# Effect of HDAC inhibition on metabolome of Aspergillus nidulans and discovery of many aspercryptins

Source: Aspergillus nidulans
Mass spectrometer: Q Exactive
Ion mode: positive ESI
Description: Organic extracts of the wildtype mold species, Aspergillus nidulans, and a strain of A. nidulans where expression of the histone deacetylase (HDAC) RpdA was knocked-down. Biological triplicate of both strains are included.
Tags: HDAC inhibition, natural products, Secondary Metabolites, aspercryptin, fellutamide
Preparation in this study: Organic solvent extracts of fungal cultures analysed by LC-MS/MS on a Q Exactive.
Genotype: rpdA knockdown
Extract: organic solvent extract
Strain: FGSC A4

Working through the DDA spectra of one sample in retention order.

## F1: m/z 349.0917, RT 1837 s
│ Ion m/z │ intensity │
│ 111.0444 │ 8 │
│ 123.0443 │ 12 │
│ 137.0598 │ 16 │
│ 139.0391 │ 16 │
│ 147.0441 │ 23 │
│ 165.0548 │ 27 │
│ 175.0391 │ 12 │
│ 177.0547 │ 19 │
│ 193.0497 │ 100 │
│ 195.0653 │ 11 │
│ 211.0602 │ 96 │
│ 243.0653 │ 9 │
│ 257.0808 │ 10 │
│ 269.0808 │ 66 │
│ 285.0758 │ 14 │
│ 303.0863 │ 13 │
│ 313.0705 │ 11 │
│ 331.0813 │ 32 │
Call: C17H17O8+; most likely C17H16O8 as [M+H]+. No structure assigned. Confidence 0.84.
Assigned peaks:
111.0444 C6H7O2+
123.0443 C7H7O2+
137.0598 C8H9O2+
139.0391 C7H7O3+
147.0441 C9H7O2+
165.0548 C9H9O3+
175.0391 C10H7O3+
177.0547 C10H9O3+
193.0497 C10H9O4+
195.0653 C10H11O4+
211.0602 C10H11O5+
243.0653 C14H11O4+
257.0808 C15H13O4+ loss of C2H4O4
269.0808 C16H13O4+ loss of CH4O4
285.0758 C16H13O5+ loss of CH2O2 + H2O
303.0863 C16H15O6+ loss of CH2O2
331.0813 C17H15O7+ loss of H2O

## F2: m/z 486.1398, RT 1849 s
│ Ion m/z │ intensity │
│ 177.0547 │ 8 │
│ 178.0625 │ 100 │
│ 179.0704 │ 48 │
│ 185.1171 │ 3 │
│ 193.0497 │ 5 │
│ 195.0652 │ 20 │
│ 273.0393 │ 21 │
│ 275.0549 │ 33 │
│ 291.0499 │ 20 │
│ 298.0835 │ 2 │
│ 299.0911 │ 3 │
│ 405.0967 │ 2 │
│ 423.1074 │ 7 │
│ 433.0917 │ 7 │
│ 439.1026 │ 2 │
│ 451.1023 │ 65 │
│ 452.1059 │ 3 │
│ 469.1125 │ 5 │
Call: C24H24NO10+; most likely C24H20O10 as [M+NH4]+. No structure assigned. Confidence 1.00.
Assigned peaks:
177.0547 C10H9O3+
178.0625 C10H10O3+•
179.0704 C10H11O3+
193.0497 C10H9O4+
195.0652 C10H11O4+
273.0393 C14H9O6+
291.0499 C14H11O7+
423.1074 C23H19O8+ loss of CH5NO2
433.0917 C24H17O8+ loss of 2 H2O + NH3
451.1023 C24H19O9+ loss of H2O + NH3

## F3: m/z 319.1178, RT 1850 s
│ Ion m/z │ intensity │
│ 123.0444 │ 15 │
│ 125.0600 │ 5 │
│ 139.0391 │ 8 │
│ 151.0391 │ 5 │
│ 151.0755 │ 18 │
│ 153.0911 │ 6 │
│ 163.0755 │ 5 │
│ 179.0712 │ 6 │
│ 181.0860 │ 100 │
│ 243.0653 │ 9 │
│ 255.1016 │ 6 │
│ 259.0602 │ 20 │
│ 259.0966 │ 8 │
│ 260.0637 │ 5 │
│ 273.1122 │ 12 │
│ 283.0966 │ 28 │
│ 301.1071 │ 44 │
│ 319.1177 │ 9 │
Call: C17H19O6+; most likely C17H18O6 as [M+H]+. No structure assigned. Confidence 0.97.
Assigned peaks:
123.0444 C7H7O2+
125.0600 C7H9O2+
139.0391 C7H7O3+
151.0391 C8H7O3+
151.0755 C9H11O2+
153.0911 C9H13O2+
163.0755 C10H11O2+
179.0712 C10H11O3+
181.0860 C10H13O3+
243.0653 C14H11O4+ loss of C3H8O2
255.1016 C16H15O3+ loss of CH2O2 + H2O
259.0602 C14H11O5+ loss of C3H8O
259.0966 C15H15O4+ loss of C2H4O2
273.1122 C16H17O4+ loss of CH2O2
283.0966 C17H15O4+ loss of 2 H2O
301.1071 C17H17O5+ loss of H2O
319.1177 C17H19O6+ precursor
Chance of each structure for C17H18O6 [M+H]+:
0.41 Versispiroketal A, CC1=CC(=O)C2(O)CC(C)(O)C1C21Oc2cc(C)cc(O)c2O1
0.59 other

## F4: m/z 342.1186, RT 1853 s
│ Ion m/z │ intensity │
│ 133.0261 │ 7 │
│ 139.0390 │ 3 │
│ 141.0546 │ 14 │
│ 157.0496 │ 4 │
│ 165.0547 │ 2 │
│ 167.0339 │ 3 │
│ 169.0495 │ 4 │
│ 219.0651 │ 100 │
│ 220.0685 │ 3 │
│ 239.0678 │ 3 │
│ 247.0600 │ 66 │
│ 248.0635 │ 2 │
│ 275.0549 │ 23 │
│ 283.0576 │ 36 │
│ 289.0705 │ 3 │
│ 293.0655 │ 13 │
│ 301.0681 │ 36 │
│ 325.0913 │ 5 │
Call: C15H20NO8+; most likely C15H16O8 as [M+NH4]+. No structure assigned. Confidence 1.00.
Assigned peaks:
141.0546 C7H9O3+
157.0496 C7H9O4+
219.0651 C12H11O4+
247.0600 C13H11O5+ loss of C2H9NO3

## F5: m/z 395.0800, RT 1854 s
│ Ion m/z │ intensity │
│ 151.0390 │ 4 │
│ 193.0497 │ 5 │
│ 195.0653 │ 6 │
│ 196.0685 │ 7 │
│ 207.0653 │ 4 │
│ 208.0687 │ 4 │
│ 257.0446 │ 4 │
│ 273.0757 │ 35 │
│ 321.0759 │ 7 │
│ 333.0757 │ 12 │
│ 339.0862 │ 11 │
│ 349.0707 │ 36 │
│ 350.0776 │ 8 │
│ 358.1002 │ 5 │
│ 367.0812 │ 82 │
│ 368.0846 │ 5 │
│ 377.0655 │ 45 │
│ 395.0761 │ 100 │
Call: Not annotated.

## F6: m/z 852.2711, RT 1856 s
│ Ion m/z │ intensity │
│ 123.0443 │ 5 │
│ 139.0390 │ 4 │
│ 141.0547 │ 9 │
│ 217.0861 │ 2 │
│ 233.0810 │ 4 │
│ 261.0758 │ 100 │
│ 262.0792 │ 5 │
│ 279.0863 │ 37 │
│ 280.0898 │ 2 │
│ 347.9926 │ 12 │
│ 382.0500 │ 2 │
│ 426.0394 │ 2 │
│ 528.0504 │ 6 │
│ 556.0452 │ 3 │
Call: Unknown.

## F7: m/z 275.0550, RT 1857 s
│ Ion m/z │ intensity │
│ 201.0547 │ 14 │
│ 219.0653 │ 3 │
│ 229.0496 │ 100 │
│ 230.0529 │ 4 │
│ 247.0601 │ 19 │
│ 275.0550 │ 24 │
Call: Ion formula C14H11O6+; adduct and structure open. Confidence 1.00.
Assigned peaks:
201.0547 C12H9O3+ loss of C2H2O3
229.0496 C13H9O4+ loss of CH2O2
247.0601 C13H11O5+ loss of CO
275.0550 C14H11O6+ precursor

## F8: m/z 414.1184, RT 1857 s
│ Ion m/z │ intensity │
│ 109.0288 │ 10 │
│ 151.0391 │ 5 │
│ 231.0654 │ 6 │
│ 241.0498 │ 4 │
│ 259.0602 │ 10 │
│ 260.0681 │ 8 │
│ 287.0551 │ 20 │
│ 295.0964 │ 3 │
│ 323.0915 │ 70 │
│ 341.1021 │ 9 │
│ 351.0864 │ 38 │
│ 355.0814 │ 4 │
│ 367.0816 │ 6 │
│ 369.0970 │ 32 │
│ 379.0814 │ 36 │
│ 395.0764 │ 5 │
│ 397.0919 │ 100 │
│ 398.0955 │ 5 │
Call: C21H20NO8+; most likely C21H16O8 as [M+NH4]+. No structure assigned. Confidence 0.95.
Assigned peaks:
109.0288 C6H5O2+
151.0391 C8H7O3+
231.0654 C13H11O4+
259.0602 C14H11O5+
287.0551 C15H11O6+
323.0915 C19H15O5+ loss of C2H5NO3
341.1021 C19H17O6+ loss of C2H3NO2
351.0864 C20H15O6+ loss of CH5NO2
367.0816 C20H15O7+ loss of CH5NO
369.0970 C20H17O7+ loss of CH3NO
379.0814 C21H15O7+ loss of H2O + NH3
397.0919 C21H17O8+ loss of NH3
Chance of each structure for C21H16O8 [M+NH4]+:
0.23 CC1=CC(=O)C2(O)C(=O)C3=C(O)C(=O)C4=C(Oc5cc(C)cc(O)c5O4)C3(C)C12
0.16 CC1=CC(=O)C2(O)C(=O)C3=C(O)C(=O)C4=C(Oc5c(O)cc(C)cc5O4)C3(C)C12
0.61 other

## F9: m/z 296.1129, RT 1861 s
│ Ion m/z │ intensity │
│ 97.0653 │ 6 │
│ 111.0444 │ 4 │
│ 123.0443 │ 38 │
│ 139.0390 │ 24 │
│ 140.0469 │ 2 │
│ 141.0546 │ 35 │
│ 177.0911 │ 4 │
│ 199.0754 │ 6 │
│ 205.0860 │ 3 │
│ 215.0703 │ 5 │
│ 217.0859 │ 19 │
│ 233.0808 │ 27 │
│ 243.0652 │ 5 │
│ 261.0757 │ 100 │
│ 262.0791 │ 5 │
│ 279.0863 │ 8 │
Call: Ion formula C14H18NO6+; adduct and structure open. Confidence 1.00.
Assigned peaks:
97.0653 C6H9O+
123.0443 C7H7O2+
139.0390 C7H7O3+
141.0546 C7H9O3+
199.0754 C13H11O2+ loss of CH7NO4
215.0703 C13H11O3+ loss of CH7NO3
217.0859 C13H13O3+ loss of CH5NO3
233.0808 C13H13O4+ loss of CH5NO2
243.0652 C14H11O4+ loss of 2 H2O + NH3
261.0757 C14H13O5+ loss of H2O + NH3
279.0863 C14H15O6+ loss of NH3

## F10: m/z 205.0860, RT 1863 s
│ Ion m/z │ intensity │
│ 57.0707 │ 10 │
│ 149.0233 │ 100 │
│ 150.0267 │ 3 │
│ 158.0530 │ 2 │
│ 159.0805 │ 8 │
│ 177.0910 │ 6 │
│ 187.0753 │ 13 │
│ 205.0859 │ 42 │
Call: Ion formula C12H13O3+; adduct and structure open. Confidence 1.00.
Assigned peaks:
57.0707 C4H9+
149.0233 C8H5O3+ loss of C4H8
159.0805 C11H11O+ loss of CH2O2
177.0910 C11H13O2+ loss of CO
187.0753 C12H11O2+ loss of H2O
205.0859 C12H13O3+ precursor

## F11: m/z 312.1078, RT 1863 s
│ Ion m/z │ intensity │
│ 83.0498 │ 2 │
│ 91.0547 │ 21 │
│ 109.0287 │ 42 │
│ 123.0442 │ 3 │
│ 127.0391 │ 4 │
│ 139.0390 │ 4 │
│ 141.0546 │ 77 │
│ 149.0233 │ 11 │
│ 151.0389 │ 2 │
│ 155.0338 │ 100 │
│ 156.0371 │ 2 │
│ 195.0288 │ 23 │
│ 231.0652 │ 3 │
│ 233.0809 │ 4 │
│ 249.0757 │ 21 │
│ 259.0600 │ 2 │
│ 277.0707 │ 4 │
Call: C14H18NO7+; most likely C14H14O7 as [M+NH4]+. No structure assigned. Confidence 0.99.
Assigned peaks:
91.0547 C7H7+
109.0287 C6H5O2+
127.0391 C6H7O3+
141.0546 C7H9O3+
149.0233 C8H5O3+
155.0338 C7H7O4+
195.0288 C9H7O5+
233.0809 C13H13O4+ loss of CH5NO3
249.0757 C13H13O5+ loss of CH5NO2

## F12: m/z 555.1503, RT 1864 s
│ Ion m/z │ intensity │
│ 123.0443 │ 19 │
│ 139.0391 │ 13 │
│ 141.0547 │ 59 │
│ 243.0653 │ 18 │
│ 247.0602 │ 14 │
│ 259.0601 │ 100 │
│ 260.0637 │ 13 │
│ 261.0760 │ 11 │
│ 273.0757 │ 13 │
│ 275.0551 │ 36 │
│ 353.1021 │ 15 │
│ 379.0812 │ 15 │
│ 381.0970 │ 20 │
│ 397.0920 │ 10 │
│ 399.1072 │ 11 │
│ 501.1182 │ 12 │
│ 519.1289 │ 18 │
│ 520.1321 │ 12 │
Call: C28H27O12+; most likely C28H26O12 as [M+H]+. No structure assigned. Confidence 0.87.
Assigned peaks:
123.0443 C7H7O2+
139.0391 C7H7O3+
141.0547 C7H9O3+
243.0653 C14H11O4+
247.0602 C13H11O5+
259.0601 C14H11O5+
261.0760 C14H13O5+
273.0757 C15H13O5+
275.0551 C14H11O6+
353.1021 C20H17O6+
379.0812 C21H15O7+
381.0970 C21H17O7+
397.0920 C21H17O8+
501.1182 C28H21O9+ loss of 3 H2O
519.1289 C28H23O10+ loss of 2 H2O

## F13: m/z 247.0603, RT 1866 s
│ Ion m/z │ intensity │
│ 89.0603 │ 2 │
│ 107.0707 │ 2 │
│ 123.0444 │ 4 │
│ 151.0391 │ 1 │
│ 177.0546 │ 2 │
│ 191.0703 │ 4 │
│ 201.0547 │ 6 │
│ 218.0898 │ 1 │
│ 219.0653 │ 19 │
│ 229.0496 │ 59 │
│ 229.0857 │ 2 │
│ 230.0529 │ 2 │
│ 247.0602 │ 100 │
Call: Ion formula C13H11O5+; adduct and structure open. Confidence 1.00.
Assigned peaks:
123.0444 C7H7O2+
191.0703 C11H11O3+ loss of C2O2
201.0547 C12H9O3+ loss of CH2O2
219.0653 C12H11O4+ loss of CO
229.0496 C13H9O4+ loss of H2O
247.0602 C13H11O5+ precursor

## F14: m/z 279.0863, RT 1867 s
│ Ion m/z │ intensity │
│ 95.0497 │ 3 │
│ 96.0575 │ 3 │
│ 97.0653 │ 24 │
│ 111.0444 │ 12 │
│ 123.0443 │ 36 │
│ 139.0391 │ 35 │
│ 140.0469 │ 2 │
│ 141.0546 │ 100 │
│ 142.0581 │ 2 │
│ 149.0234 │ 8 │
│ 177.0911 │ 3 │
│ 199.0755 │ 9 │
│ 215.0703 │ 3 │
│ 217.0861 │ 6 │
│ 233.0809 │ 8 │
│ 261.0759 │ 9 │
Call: Ion formula C14H15O6+; adduct and structure open. Confidence 1.00.
Assigned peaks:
97.0653 C6H9O+
111.0444 C6H7O2+
123.0443 C7H7O2+
139.0391 C7H7O3+
141.0546 C7H9O3+
149.0234 C8H5O3+
199.0755 C13H11O2+ loss of CH4O4
217.0861 C13H13O3+ loss of CH2O3
233.0809 C13H13O4+ loss of CH2O2
261.0759 C14H13O5+ loss of H2O

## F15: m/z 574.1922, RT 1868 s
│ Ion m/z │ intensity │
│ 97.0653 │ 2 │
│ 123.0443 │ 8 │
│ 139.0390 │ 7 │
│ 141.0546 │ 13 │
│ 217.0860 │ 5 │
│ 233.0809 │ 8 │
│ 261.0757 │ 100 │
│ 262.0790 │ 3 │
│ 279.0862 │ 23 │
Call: Formula only (level 4): ion C28H32NO12+; adduct uncertain.
Assigned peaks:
123.0443 C7H7O2+
139.0390 C7H7O3+
141.0546 C7H9O3+
217.0860 C13H13O3+
233.0809 C13H13O4+
261.0757 C14H13O5+
279.0862 C14H15O6+

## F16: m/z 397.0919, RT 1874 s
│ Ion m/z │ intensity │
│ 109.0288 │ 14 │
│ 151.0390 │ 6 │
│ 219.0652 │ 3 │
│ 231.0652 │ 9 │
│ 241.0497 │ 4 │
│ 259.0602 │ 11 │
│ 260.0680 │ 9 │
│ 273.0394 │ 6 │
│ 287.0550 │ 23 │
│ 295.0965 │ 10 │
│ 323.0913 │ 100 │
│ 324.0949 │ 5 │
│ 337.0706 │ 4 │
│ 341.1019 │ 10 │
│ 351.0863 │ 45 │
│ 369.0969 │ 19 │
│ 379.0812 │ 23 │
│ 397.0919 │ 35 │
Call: Ion formula C21H17O8+; adduct and structure open. Confidence 0.99.
Assigned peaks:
109.0288 C6H5O2+
151.0390 C8H7O3+
231.0652 C13H11O4+
259.0602 C14H11O5+
273.0394 C14H9O6+
287.0550 C15H11O6+
295.0965 C18H15O4+
323.0913 C19H15O5+ loss of C2H2O3
341.1019 C19H17O6+ loss of C2O2
351.0863 C20H15O6+ loss of CH2O2
369.0969 C20H17O7+ loss of CO
379.0812 C21H15O7+ loss of H2O
397.0919 C21H17O8+ precursor

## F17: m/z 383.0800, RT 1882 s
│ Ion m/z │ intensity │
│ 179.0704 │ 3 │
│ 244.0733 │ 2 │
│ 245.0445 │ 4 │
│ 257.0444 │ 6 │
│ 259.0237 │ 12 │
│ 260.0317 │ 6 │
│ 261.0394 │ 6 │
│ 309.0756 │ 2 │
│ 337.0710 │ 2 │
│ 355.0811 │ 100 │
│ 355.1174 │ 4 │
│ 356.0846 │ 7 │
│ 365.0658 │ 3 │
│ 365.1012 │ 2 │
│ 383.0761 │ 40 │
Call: Unknown.

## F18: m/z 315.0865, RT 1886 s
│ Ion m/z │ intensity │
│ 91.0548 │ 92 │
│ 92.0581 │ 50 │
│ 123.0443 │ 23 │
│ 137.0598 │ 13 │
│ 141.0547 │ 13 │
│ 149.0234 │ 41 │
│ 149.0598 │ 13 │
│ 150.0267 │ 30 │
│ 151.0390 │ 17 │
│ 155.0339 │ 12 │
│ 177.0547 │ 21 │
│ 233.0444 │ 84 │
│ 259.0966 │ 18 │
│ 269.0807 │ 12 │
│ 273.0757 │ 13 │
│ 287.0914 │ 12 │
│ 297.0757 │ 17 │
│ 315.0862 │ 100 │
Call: C17H15O6+; most likely C17H14O6 as [M+H]+. No structure assigned. Confidence 0.97.
Assigned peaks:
91.0548 C7H7+
123.0443 C7H7O2+
137.0598 C8H9O2+
141.0547 C7H9O3+
149.0234 C8H5O3+
149.0598 C9H9O2+
151.0390 C8H7O3+
155.0339 C7H7O4+
177.0547 C10H9O3+
233.0444 C12H9O5+ loss of C5H6O
259.0966 C15H15O4+ loss of C2O2
287.0914 C16H15O5+ loss of CO
297.0757 C17H13O5+ loss of H2O
315.0862 C17H15O6+ precursor

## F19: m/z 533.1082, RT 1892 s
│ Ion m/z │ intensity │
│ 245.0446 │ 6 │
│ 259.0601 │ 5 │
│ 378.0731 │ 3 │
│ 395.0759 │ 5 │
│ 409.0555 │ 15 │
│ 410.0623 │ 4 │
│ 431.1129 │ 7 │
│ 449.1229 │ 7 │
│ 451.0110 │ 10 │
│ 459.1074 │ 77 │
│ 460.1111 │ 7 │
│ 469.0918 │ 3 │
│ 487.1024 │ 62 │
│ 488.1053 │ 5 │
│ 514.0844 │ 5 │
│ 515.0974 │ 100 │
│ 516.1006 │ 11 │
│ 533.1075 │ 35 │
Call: C28H21O11+; most likely C28H20O11 as [M+H]+. No structure assigned. Confidence 0.97.
Assigned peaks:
245.0446 C13H9O5+
259.0601 C14H11O5+
409.0555 C21H13O9+
431.1129 C25H19O7+
459.1074 C26H19O8+ loss of C2H2O3
487.1024 C27H19O9+ loss of CH2O2
515.0974 C28H19O10+ loss of H2O
533.1075 C28H21O11+ precursor

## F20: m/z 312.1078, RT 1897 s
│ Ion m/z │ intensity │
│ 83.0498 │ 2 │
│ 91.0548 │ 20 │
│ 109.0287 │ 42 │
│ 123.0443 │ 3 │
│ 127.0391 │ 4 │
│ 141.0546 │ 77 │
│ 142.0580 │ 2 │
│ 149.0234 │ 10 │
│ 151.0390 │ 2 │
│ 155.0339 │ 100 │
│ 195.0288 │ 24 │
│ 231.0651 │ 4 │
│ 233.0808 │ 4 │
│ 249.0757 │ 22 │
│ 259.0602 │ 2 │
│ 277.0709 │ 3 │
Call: Ion formula C14H18NO7+; adduct and structure open. Confidence 1.00.
Assigned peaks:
91.0548 C7H7+
109.0287 C6H5O2+
141.0546 C7H9O3+
149.0234 C8H5O3+
155.0339 C7H7O4+
195.0288 C9H7O5+
233.0808 C13H13O4+ loss of CH5NO3
249.0757 C13H13O5+ loss of CH5NO2
